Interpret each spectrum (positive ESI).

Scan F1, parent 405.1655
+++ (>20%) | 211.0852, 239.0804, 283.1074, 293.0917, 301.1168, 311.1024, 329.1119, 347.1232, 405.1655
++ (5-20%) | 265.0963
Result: Unknown. Observed at 4.1 min.

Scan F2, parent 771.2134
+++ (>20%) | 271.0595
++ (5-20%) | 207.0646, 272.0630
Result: The ion is C37H39O18+. Class: Flavonoids. Observed at 4.3 min.
Peak assignments: 271.0595 = C15H11O5+; 207.0646 = C11H11O4+

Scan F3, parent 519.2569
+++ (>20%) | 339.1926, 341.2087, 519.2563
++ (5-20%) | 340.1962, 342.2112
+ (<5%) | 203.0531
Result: Ion C26H40NaO9+, likely [M+Na]+ of C26H40O9; structure open. Observed at 4.9 min.
Peak assignments: 519.2563 = C26H40NaO9+ (precursor); 341.2087 = C22H29O3+; 339.1926 = C20H28NaO3+; 203.0531 = C8H11O6+

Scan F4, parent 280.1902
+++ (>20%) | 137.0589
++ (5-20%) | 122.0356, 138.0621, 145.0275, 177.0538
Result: The ion is C16H26NO3+. Class: Phenols. Observed at 5.6 min.
Peak assignments: 145.0275 = C9H5O2+; 137.0589 = C8H9O2+

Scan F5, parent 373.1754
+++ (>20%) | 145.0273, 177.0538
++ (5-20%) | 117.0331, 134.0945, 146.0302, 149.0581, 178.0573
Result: The ion is C20H25N2O5+. Observed at 4.4 min.
Ranked candidates: COC(=O)C(Cc1ccccc1)NC(=O)C=Cc1ccc(O)c(OC)c1 as [M+NH4]+ 27%; COc1cc(C=CC(=O)NCC(CC(=O)O)c2ccccc2)ccc1O as [M+NH4]+ 8%; COc1cc(C=CC(=O)OCC(=O)N(C)C2(C#N)CCCCC2)ccc1O as [M+H]+ 6%; COc1cc(C=CC(=O)NCCCCn2c(C=O)ccc2CO)ccc1O as [M+H]+ 5%; other 54%
Peak assignments: 177.0538 = C10H9O3+; 149.0581 = C9H9O2+; 145.0273 = C9H5O2+; 117.0331 = C8H5O+

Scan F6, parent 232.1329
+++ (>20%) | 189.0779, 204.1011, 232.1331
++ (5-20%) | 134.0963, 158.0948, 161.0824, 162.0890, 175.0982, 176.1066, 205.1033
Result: Ion C14H18NO2+, likely [M+H]+ of C14H17NO2; structure open. Observed at 5.2 min.
Ranked candidates for C14H17NO2 [M+H]+: 6-ethoxy-2,2,4-trimethylquinolin-8-one, CCOC1=CC(=O)C2=NC(C)(C)C=C(C)C2=C1 17%; other 83%
Peak assignments: 232.1331 = C14H18NO2+ (precursor); 204.1011 = C12H14NO2+ (C2H4 lost); 189.0779 = C11H11NO2+•; 176.1066 = C11H14NO+ (C3H4O lost); 175.0982 = C11H13NO+•; 158.0948 = C11H12N+ (C3H6O2 lost); 134.0963 = C9H12N+ (C5H6O2 lost)

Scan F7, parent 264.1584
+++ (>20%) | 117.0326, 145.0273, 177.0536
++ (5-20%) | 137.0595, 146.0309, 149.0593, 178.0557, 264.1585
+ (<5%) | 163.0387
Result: The ion is C15H22NO3+. Class: Cinnamic acids and derivatives. Observed at 5.2 min.
Peak assignments: 264.1585 = C15H22NO3+ (precursor); 177.0536 = C10H9O3+ (C5H13N lost); 163.0387 = C9H7O3+; 149.0593 = C9H9O2+; 145.0273 = C9H5O2+; 137.0595 = C8H9O2+; 117.0326 = C8H5O+

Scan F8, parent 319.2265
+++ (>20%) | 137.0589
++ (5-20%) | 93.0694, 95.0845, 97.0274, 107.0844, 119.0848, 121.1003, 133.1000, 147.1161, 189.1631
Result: The ion is C20H31O3+. Observed at 4.9 min.
Peak assignments: 189.1631 = C14H21+; 147.1161 = C11H15+; 137.0589 = C8H9O2+; 133.1000 = C10H13+; 121.1003 = C9H13+; 119.0848 = C9H11+; 107.0844 = C8H11+; 97.0274 = C5H5O2+; 95.0845 = C7H11+; 93.0694 = C7H9+

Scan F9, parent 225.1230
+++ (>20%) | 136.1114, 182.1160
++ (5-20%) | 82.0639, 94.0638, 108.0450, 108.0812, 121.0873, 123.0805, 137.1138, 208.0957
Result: Ion C11H17N2O3+, likely [M+H]+ of C11H16N2O3; structure open. Class: Carboxylic acids and derivatives. Observed at 3.9 min.
Peak assignments: 208.0957 = C11H14NO3+ (NH3 lost); 182.1160 = C10H16NO2+ (HNCO lost); 136.1114 = C9H14N+ (C2H3NO3 lost); 123.0805 = C8H11O+; 108.0812 = C7H10N+; 94.0638 = C6H8N+; 82.0639 = C5H8N+

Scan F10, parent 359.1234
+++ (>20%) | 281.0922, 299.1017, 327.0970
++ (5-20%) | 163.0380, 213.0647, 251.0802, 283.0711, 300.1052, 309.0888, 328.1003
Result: Ion C18H19N2O6+, likely [M+H]+ of C18H18N2O6; structure open. Observed at 4.0 min.
Peak assignments: 327.0970 = C17H15N2O5+ (CH4O lost); 299.1017 = C16H15N2O4+ (C2H4O2 lost); 251.0802 = C15H11N2O2+; 213.0647 = C12H9N2O2+; 163.0380 = C9H7O3+

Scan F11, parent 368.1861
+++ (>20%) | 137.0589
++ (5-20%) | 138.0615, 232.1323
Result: Ion formula probably C22H26NO4+. Observed at 4.5 min.
Peak assignments: 232.1323 = C14H18NO2+; 137.0589 = C8H9O2+

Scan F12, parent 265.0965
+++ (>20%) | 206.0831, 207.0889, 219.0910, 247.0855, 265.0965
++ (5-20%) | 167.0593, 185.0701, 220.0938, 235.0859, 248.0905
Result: The ion is C16H13N2O2+. Observed at 3.9 min.
Peak assignments: 265.0965 = C16H13N2O2+ (precursor); 247.0855 = C16H11N2O+ (H2O lost); 235.0859 = C15H11N2O+ (CH2O lost); 219.0910 = C15H11N2+ (CH2O2 lost); 206.0831 = C14H10N2+•; 185.0701 = C11H9N2O+ (C5H4O lost); 167.0593 = C11H7N2+ (C5H6O2 lost)

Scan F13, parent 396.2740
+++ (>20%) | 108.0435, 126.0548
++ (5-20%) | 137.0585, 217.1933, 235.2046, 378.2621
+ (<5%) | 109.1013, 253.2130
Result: Ion formula probably C22H38NO5+. Observed at 5.4 min.
Peak assignments: 378.2621 = C22H36NO4+ (H2O lost); 235.2046 = C16H27O+; 217.1933 = C16H25+; 137.0585 = C8H9O2+; 126.0548 = C6H8NO2+; 109.1013 = C8H13+; 108.0435 = C6H6NO+

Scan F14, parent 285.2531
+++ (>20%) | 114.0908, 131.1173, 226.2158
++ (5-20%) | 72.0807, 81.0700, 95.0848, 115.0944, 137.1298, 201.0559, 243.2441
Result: Ion C16H33N2O2+, likely [M+H]+ of C16H32N2O2; structure open. Observed at 5.7 min.
Ranked candidates for C16H32N2O2 [M+H]+: CCCCCCCCCC(=O)NCCCCNC(C)=O (in silico) 21%; other 79%
Peak assignments: 226.2158 = C14H28NO+ (C2H5NO lost); 131.1173 = C6H15N2O+; 114.0908 = C6H12NO+; 95.0848 = C7H11+; 81.0700 = C6H9+; 72.0807 = C4H10N+

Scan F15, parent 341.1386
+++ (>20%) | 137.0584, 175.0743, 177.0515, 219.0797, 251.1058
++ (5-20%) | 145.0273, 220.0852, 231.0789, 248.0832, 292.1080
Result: The ion is C20H21O5+. Observed at 4.4 min.
Peak assignments: 292.1080 = C19H16O3+•; 251.1058 = C17H15O2+ (C3H6O3 lost); 231.0789 = C17H11O+; 219.0797 = C16H11O+; 175.0743 = C11H11O2+; 145.0273 = C9H5O2+; 137.0584 = C8H9O2+

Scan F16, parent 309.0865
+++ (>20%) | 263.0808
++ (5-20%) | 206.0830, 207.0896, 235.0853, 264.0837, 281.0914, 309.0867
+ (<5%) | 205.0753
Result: The ion is C17H13N2O4+. Class: Harmala alkaloids. Observed at 4.5 min.
Peak assignments: 309.0867 = C17H13N2O4+ (precursor); 281.0914 = C16H13N2O3+ (CO lost); 263.0808 = C16H11N2O2+ (CH2O2 lost); 235.0853 = C15H11N2O+ (C2H2O3 lost); 206.0830 = C14H10N2+•; 205.0753 = C14H9N2+

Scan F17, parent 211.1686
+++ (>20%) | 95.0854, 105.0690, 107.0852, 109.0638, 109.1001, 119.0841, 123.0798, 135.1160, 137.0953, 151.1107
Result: The ion is C13H23O2+. Observed at 4.1 min.
Peak assignments: 151.1107 = C10H15O+ (C3H8O lost); 137.0953 = C9H13O+ (C4H10O lost); 135.1160 = C10H15+ (C3H8O2 lost); 123.0798 = C8H11O+ (C5H12O lost); 109.1001 = C8H13+; 109.0638 = C7H9O+; 107.0852 = C8H11+; 105.0690 = C8H9+; 95.0854 = C7H11+

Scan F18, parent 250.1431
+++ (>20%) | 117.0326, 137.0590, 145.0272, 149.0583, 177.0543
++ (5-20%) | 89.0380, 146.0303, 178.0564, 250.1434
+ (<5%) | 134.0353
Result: The ion is C14H20NO3+. Class: Cinnamic acids and derivatives. Observed at 4.7 min.
Peak assignments: 250.1434 = C14H20NO3+ (precursor); 177.0543 = C10H9O3+ (C4H11N lost); 149.0583 = C9H9O2+; 137.0590 = C8H9O2+; 117.0326 = C8H5O+; 89.0380 = C7H5+

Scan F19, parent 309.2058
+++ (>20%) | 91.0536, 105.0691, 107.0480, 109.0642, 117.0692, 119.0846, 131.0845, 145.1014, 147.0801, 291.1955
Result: Level 3: related to the [M+H-H2O]+ ion of FA 18:4+1O, CCC=CCC1C(=O)C=CC1CCCCCCCC(=O)O, with +H2O2 (+34.0055 Da). (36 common, 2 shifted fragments) That gives C18H29O4+. Probably two hydroxyls across a double bond; the site is not known. The formula is firmer than the structure. Observed at 5.6 min.
Peak assignments: 147.0801 = C10H11O+; 145.1014 = C11H13+; 131.0845 = C10H11+; 119.0846 = C9H11+; 117.0692 = C9H9+; 109.0642 = C7H9O+; 107.0480 = C7H7O+; 105.0691 = C8H9+; 91.0536 = C7H7+

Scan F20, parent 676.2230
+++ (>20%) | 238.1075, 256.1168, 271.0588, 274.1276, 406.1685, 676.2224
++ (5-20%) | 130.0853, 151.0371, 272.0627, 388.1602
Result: Unknown. Observed at 4.0 min.

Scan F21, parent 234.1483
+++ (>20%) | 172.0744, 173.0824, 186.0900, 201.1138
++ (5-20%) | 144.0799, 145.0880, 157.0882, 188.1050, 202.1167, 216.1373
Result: The ion is C14H20NO2+. Class: Indoles and derivatives. Observed at 4.0 min.
Peak assignments: 216.1373 = C14H18NO+ (H2O lost); 201.1138 = C13H15NO+•; 188.1050 = C12H14NO+ (C2H6O lost); 186.0900 = C12H12NO+ (C2H8O lost); 173.0824 = C11H11NO+•; 172.0744 = C11H10NO+ (C3H10O lost); 145.0880 = C10H11N+•; 144.0799 = C10H10N+ (C4H10O2 lost)

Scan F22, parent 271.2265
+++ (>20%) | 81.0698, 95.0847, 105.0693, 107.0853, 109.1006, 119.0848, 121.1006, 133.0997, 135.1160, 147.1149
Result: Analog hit: FA 18:2;O | [M+H]+ | delta -26.0157 | -C2H2. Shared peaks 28, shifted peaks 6. Formula C16H30O3, [M+H]+. The formula is firmer than the structure. Observed at 5.3 min.
Peak assignments: 135.1160 = C10H15+; 133.0997 = C10H13+; 121.1006 = C9H13+; 119.0848 = C9H11+; 109.1006 = C8H13+; 107.0853 = C8H11+; 105.0693 = C8H9+; 95.0847 = C7H11+; 81.0698 = C6H9+

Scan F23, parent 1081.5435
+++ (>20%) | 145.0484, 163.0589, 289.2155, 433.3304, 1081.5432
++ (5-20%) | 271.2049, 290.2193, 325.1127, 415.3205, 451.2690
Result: The ion is C51H85O24+. Class: Steroids and steroid derivatives. Observed at 4.2 min.
Peak assignments: 1081.5432 = C51H85O24+ (precursor); 433.3304 = C27H45O4+; 289.2155 = C19H29O2+; 271.2049 = C19H27O+; 163.0589 = C6H11O5+; 145.0484 = C6H9O4+

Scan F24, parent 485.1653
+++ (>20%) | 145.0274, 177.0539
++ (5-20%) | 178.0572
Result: The ion is C22H29O12+. Observed at 5.1 min.
Peak assignments: 177.0539 = C10H9O3+; 145.0274 = C9H5O2+

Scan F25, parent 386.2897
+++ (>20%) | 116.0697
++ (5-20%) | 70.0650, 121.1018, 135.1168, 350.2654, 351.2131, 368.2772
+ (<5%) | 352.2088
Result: The ion is C21H40NO5+. Observed at 5.3 min.
Peak assignments: 368.2772 = C21H38NO4+ (H2O lost); 135.1168 = C10H15+; 116.0697 = C5H10NO2+; 70.0650 = C4H8N+

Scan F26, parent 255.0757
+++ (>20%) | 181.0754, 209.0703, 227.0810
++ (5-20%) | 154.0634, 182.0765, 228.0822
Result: Ion C14H11N2O3+, likely [M+H]+ of C14H10N2O3; structure open. Observed at 5.0 min.
Ranked candidates for C14H10N2O3 [M+H]+: 9H-Pyrido(3,4-b)indole-3-carboxylic acid, 1-acetyl-, CC(=O)c1nc(C(=O)O)cc2c1[nH]c1ccccc12 15%; O=C(O)c1cc2c([nH]c3ccccc32)c(C=CO)n1 (in silico) 10%; other 75%
Peak assignments: 227.0810 = C13H11N2O2+ (CO lost); 209.0703 = C13H9N2O+ (CH2O2 lost); 181.0754 = C12H9N2+ (C2H2O3 lost); 154.0634 = C11H8N+

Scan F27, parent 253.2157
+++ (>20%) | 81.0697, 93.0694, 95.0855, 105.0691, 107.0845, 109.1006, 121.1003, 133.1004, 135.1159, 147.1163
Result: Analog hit: FA 20:2 | [M+H]+ | delta -56.0626 | -C4H8. (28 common, 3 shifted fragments) That gives C16H28O2 ([M+H]+). Suggests C4H8 fewer (shorter chain). The link is tentative. Observed at 5.3 min.
Peak assignments: 135.1159 = C10H15+; 133.1004 = C10H13+; 121.1003 = C9H13+; 109.1006 = C8H13+; 107.0845 = C8H11+; 105.0691 = C8H9+; 95.0855 = C7H11+; 93.0694 = C7H9+; 81.0697 = C6H9+

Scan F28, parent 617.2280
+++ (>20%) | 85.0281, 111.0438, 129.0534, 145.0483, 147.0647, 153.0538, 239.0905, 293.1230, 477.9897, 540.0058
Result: The ion is C24H41O18+. Observed at 5.0 min.
Peak assignments: 239.0905 = C12H15O5+; 153.0538 = C8H9O3+; 147.0647 = C6H11O4+; 145.0483 = C6H9O4+; 129.0534 = C6H9O3+; 111.0438 = C6H7O2+; 85.0281 = C4H5O2+

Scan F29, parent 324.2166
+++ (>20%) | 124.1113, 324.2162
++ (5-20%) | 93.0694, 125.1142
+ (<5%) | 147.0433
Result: Ion C18H30NO4+, likely [M+H]+ of C18H29NO4; structure open. Observed at 4.1 min.
Ranked candidates for C18H29NO4 [M+H]+: CN1C2CCC1CC(OC(=O)C1C(O)C(O)C3CC1C3(C)C)C2 24%; other 76%
Peak assignments: 324.2162 = C18H30NO4+ (precursor); 147.0433 = C9H7O2+; 124.1113 = C8H14N+; 93.0694 = C7H9+

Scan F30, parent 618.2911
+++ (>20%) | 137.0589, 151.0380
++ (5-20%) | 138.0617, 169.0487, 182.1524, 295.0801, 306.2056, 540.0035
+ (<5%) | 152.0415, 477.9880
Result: Ion C32H44NO11+, likely [M+H]+ of C32H43NO11; structure open. Class: Tannins. Observed at 5.8 min.
Ranked candidates for C32H43NO11 [M+H]+: COc1cc(C(=O)OCC2OC(Oc3ccc(CNC(=O)CCCCC=CC(C)C)cc3OC)C(O)C(O)C2O)ccc1O (in silico) 21%; other 79%
Peak assignments: 306.2056 = C18H28NO3+; 295.0801 = C14H15O7+; 182.1524 = C11H20NO+; 169.0487 = C8H9O4+; 151.0380 = C8H7O3+; 137.0589 = C8H9O2+

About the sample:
Source given for the study: food metagenome
MS platform: maXis
Method: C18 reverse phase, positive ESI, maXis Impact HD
Extract: ethanol-water
Material: food
Study: GFOP - Food - Plate1-26;28
MassIVE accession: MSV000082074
